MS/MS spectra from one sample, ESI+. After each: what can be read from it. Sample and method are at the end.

{"spectrum_id": 1, "precursor_mz": 182.0813, "z": "1+", "mz": [51.023, 65.039, 77.041, 84.947, 86.096, 91.054, 92.060, 96.034, 97.078, 102.047, 105.045, 106.050, 110.073, 119.049, 123.045, 136.077, 137.079, 147.044], "intensity": [45, 245, 91, 45, 44, 999, 58, 43, 49, 40, 43, 42, 57, 415, 114, 500, 141, 77], "ann": ["C4H3+", "C5H5+", "", "", "", "C7H7+ (loss of C2H5NO3)", "", "", "", "", "", "", "", "C8H7O+ (loss of CH5NO2)", "C7H7O2+ (loss of C2H5NO)", "C8H10NO+ (loss of CH2O2)", "", "C9H7O2+ (loss of H2O + NH3)"]}
Assignment: Level 3: C9H11NO3 | [M+H]+ | Tyrosine or isomer | NC(Cc1ccc(O)cc1)C(=O)O The isomer 3-Hydroxyphenylalanine (NC(Cc1cccc(O)c1)C(=O)O) fits about as well. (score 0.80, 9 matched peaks). Retention 179 s.

{"spectrum_id": 2, "precursor_mz": 361.1723, "z": "1+", "mz": [70.028, 72.080, 74.059, 84.043, 86.096, 87.054, 87.099, 88.038, 101.072, 129.103, 130.052, 133.062, 148.060, 152.057, 187.109, 228.136, 244.090, 280.128], "intensity": [180, 411, 124, 683, 999, 144, 115, 463, 130, 411, 212, 882, 188, 122, 142, 255, 369, 142], "ann": ["", "C4H10N+", "", "", "C5H12N+", "", "", "", "", "C6H13N2O+", "C8H6N2+•", "C4H9N2O3+", "C5H10NO4+", "", "", "", "", ""]}
Assignment: Likely formula C14H24N4O7 ([M+H]+, ion C14H25N4O7+). Confidence 0.94. Retention 179 s.

{"spectrum_id": 3, "precursor_mz": 361.1720, "z": "1+", "mz": [68.049, 72.080, 74.023, 74.060, 84.044, 84.080, 86.096, 88.040, 129.067, 129.103, 130.051, 133.061, 147.076, 183.112, 187.107, 199.070, 228.133, 244.095], "intensity": [104, 303, 160, 118, 190, 139, 999, 235, 139, 126, 414, 846, 301, 190, 122, 121, 122, 191], "ann": ["C4H6N+", "C4H10N+", "", "C3H8NO+", "C4H6NO+", "", "C5H12N+", "C3H6NO2+", "C5H9N2O2+", "C6H13N2O+", "C5H8NO3+", "C4H9N2O3+", "C5H11N2O3+", "", "C8H15N2O3+", "", "", "C11H16O6+•"]}
Assignment: Likely formula C14H24N4O7 ([M+H]+, ion C14H25N4O7+). Confidence 0.94. Retention 180 s.

{"spectrum_id": 4, "precursor_mz": 203.0816, "z": "1+", "mz": [68.051, 77.038, 79.000, 84.082, 119.060, 130.037, 130.065, 132.049, 134.081, 147.113, 155.059, 157.078, 158.117, 169.102, 185.072, 186.073, 189.079, 203.082], "intensity": [100, 246, 120, 182, 144, 103, 510, 105, 120, 94, 126, 179, 100, 105, 999, 155, 103, 545], "ann": ["", "C6H5+", "", "", "C7H7N2+ (loss of C4H4O2)", "", "C9H8N+ (loss of C2H3NO2)", "", "", "", "", "", "", "", "C11H9N2O+ (loss of H2O)", "", "", "C11H11N2O2+ precursor"]}
Assignment: Likely formula C11H10N2O2 ([M+H]+, ion C11H11N2O2+). Confidence 0.92. Retention 181 s.
Chance of each structure for C11H10N2O2 [M+H]+: Vasicinone, O=c1c2ccccc2nc2n1CCC2O: 0.25 | 4H-imidazo[2,1-c][1,4]benzoxazin-2-ylmethanol, OCc1cn2c(n1)COc1ccccc1-2: 0.03 | none of these: 0.72

{"spectrum_id": 5, "precursor_mz": 213.0877, "z": "1+", "mz": [56.051, 68.049, 70.065, 72.080, 82.064, 85.039, 93.061, 99.093, 124.085, 125.071, 127.086, 153.066, 155.082, 169.077, 170.081, 195.076, 197.092, 198.080], "intensity": [66, 63, 565, 100, 85, 230, 67, 83, 69, 999, 645, 87, 242, 300, 62, 433, 196, 70], "ann": ["", "C4H6N+", "C4H8N+", "", "", "C3H5N2O+", "", "C5H11N2+", "", "C6H9N2O+ (loss of C3H4O3)", "C6H11N2O+ (loss of C3H2O3)", "C7H9N2O2+ (loss of C2H4O2)", "C7H11N2O2+ (loss of C2H2O2)", "", "", "C9H11N2O3+ (loss of H2O)", "", ""]}
Assignment: Likely formula C9H12N2O4 ([M+H]+, ion C9H13N2O4+). Likely class: Carboxylic acids and derivatives. Confidence 0.91. Retention 182 s.
Chance of each structure for C9H12N2O4 [M+H]+: O=C(O)CC1NC(=O)C2CCCN2C1=O: 0.49 | 2-(1-cyclobutyl-2,5-dioxoimidazolidin-4-yl)acetic acid, O=C(O)CC1NC(=O)N(C2CCC2)C1=O: 0.03 | none of these: 0.48

{"spectrum_id": 6, "precursor_mz": 490.2147, "z": "1+", "mz": [60.045, 70.064, 74.060, 84.045, 86.096, 102.055, 117.068, 133.060, 145.062, 147.078, 203.103, 217.081, 217.119, 218.122, 244.090, 284.121, 288.118, 376.144], "intensity": [224, 959, 120, 140, 272, 417, 95, 174, 241, 89, 630, 224, 999, 104, 99, 116, 107, 98], "ann": ["C2H6NO+", "C4H8N+", "C3H8NO+", "C4H6NO+", "C5H12N+", "C4H8NO2+", "", "C4H9N2O3+", "C5H9N2O3+", "C5H11N2O3+", "C8H15N2O4+", "C6H11N5O4+•", "C9H17N2O4+", "", "", "C7H18N5O7+", "", ""]}
Assignment: Likely formula C19H31N5O10 ([M+H]+, ion C19H32N5O10+). Likely class: Polypeptides. Confidence 0.91. Retention 182 s.

{"spectrum_id": 7, "precursor_mz": 214.1195, "z": "1+", "mz": [65.059, 68.049, 70.064, 72.080, 82.066, 85.039, 99.093, 125.072, 126.075, 127.086, 128.091, 153.067, 155.081, 169.074, 170.085, 195.076, 197.092, 198.080], "intensity": [73, 77, 376, 303, 113, 235, 323, 914, 111, 999, 121, 76, 511, 101, 232, 536, 366, 70], "ann": ["", "C4H6N+", "", "C4H10N+", "C5H8N+", "C3H5N2O+", "C5H11N2+", "C6H9N2O+ (loss of C3H7NO2)", "", "C6H11N2O+ (loss of C3H5NO2)", "", "", "C7H11N2O2+ (loss of C2H5NO)", "C8H11NO3+•", "", "", "C9H13N2O3+ (loss of NH3)", ""]}
Assignment: Composition C9H16N3O3+; not identified further. Confidence 0.99. Retention 183 s.
Chance of each structure for C9H15N3O3 [M+H]+: 2-[(2S,5S)-3,6-dioxo-5-propan-2-ylpiperazin-2-yl]acetamide, CC(C)C1NC(=O)C(CC(N)=O)NC1=O (in silico): 0.16 | 3-amino-4-[(2S)-2-formylpyrrolidin-1-yl]-4-oxobutanamide, NC(=O)CC(N)C(=O)N1CCCC1C=O: 0.11 | none of these: 0.73

{"spectrum_id": 8, "precursor_mz": 217.1549, "z": "1+", "mz": [55.054, 56.050, 57.055, 72.081, 79.020, 79.051, 84.045, 84.081, 86.098, 88.038, 93.047, 93.070, 102.056, 118.088, 120.083, 130.046, 131.092, 139.088], "intensity": [250, 53, 39, 999, 31, 41, 58, 265, 53, 36, 43, 32, 56, 90, 72, 40, 40, 35], "ann": ["C4H7+", "C3H6N+", "", "C4H10N+", "", "", "", "C5H10N+", "", "", "", "", "", "", "", "", "", ""]}
Assignment: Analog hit: Gly-Val | CC(C)C(NC(=O)CN)C(=O)O | [M+H]+ | delta +42.0470 | +C3H6. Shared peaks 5, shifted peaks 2. Ion C10H21N2O3+, neutral C10H20N2O3. The formula is firmer than the structure. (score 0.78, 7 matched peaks). Retention 184 s.

{"spectrum_id": 9, "precursor_mz": 490.2141, "z": "1+", "mz": [70.065, 74.060, 84.045, 86.096, 88.040, 102.055, 120.067, 145.060, 169.100, 171.079, 189.088, 203.102, 217.082, 217.118, 218.123, 242.115, 246.107, 274.109], "intensity": [833, 129, 330, 455, 161, 277, 104, 122, 150, 150, 112, 999, 308, 827, 136, 112, 121, 102], "ann": ["C4H8N+", "C3H8NO+", "C4H6NO+", "C5H12N+", "C3H6NO2+", "C4H8NO2+", "", "", "", "C10H9N3+•", "C7H13N2O4+", "C8H15N2O4+", "C8H13N2O5+", "C9H17N2O4+", "", "C12H18O5+•", "", ""]}
Assignment: Likely formula C19H31N5O10 ([M+H]+, ion C19H32N5O10+). Likely class: Polypeptides. Confidence 0.91. Retention 184 s.

{"spectrum_id": 10, "precursor_mz": 272.1607, "z": "1+", "mz": [56.048, 69.070, 70.065, 72.081, 74.059, 84.080, 86.099, 93.995, 95.026, 109.993, 112.079, 112.113, 126.045, 129.102, 155.081, 173.092, 216.939, 236.123], "intensity": [73, 62, 858, 339, 68, 92, 69, 56, 52, 62, 79, 85, 53, 76, 53, 999, 52, 96], "ann": ["", "C5H9+", "C4H8N+", "C4H10N+", "C3H8NO+", "", "", "", "", "", "", "C7H14N+", "", "C6H13N2O+", "C7H11N2O2+", "C7H13N2O3+ (loss of C5H9NO)", "", ""]}
Assignment: Likely formula C12H21N3O4 ([M+H]+, ion C12H22N3O4+). Likely class: Carboxylic acids and derivatives. Confidence 0.94. Retention 185 s.
Chance of each structure for C12H21N3O4 [M+H]+: Val-Pro-Gly, CC(C)C(N)C(=O)N1CCCC1C(=O)NCC(=O)O: 0.46 | none of these: 0.54

{"spectrum_id": 11, "precursor_mz": 272.1612, "z": "1+", "mz": [55.054, 56.050, 57.032, 62.058, 70.065, 71.067, 72.080, 83.058, 85.039, 86.097, 87.002, 118.087, 124.008, 155.080, 169.134, 173.093, 174.091, 269.127], "intensity": [89, 69, 67, 54, 999, 53, 523, 58, 47, 87, 57, 48, 63, 72, 66, 555, 48, 58], "ann": ["C4H7+", "C3H6N+", "", "", "C4H8N+", "", "C4H10N+", "", "C3H5N2O+", "C5H12N+", "", "C5H12NO2+", "", "", "C9H17N2O+", "C7H13N2O3+ (loss of C5H9NO)", "C11H12NO+ (loss of CH10N2O3)", ""]}
Assignment: Likely formula C12H21N3O4 ([M+H]+, ion C12H22N3O4+). Likely class: Carboxylic acids and derivatives. Confidence 0.94. Retention 186 s.
Chance of each structure for C12H21N3O4 [M+H]+: Val-Pro-Gly, CC(C)C(N)C(=O)N1CCCC1C(=O)NCC(=O)O: 0.46 | none of these: 0.54

{"spectrum_id": 12, "precursor_mz": 329.1828, "z": "1+", "mz": [55.052, 70.065, 72.080, 83.060, 84.044, 84.080, 86.097, 90.056, 98.986, 102.055, 110.071, 133.061, 134.062, 136.061, 149.060, 169.135, 183.075, 230.115], "intensity": [64, 999, 375, 155, 292, 85, 60, 75, 67, 240, 60, 132, 64, 109, 68, 71, 72, 871], "ann": ["", "C4H8N+", "C4H10N+", "C4H7N2+", "C4H6NO+", "C5H10N+", "C5H12N+", "C3H8NO2+", "", "C4H8NO2+", "C5H8N3+", "C4H9N2O3+", "", "C4H10NO4+", "C9H9O2+", "C9H17N2O+", "", ""]}
Assignment: Likely formula C14H24N4O5 ([M+H]+, ion C14H25N4O5+). Confidence 0.93. Retention 186 s.
Chance of each structure for C14H24N4O5 [M+H]+: Val-Pro-Asn, CC(C)C(N)C(=O)N1CCCC1C(=O)NC(CC(N)=O)C(=O)O: 0.59 | none of these: 0.41

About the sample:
Sample origin: Pseudomonas aeruginosa
Acquired on: timsTOF Pro
Medium: LB medium
Time: grown to OD600 about 2
Strain: isolate Psae1837
Material: bacterial cell pellet
Method: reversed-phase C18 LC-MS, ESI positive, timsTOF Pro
Extract: methanol
Study: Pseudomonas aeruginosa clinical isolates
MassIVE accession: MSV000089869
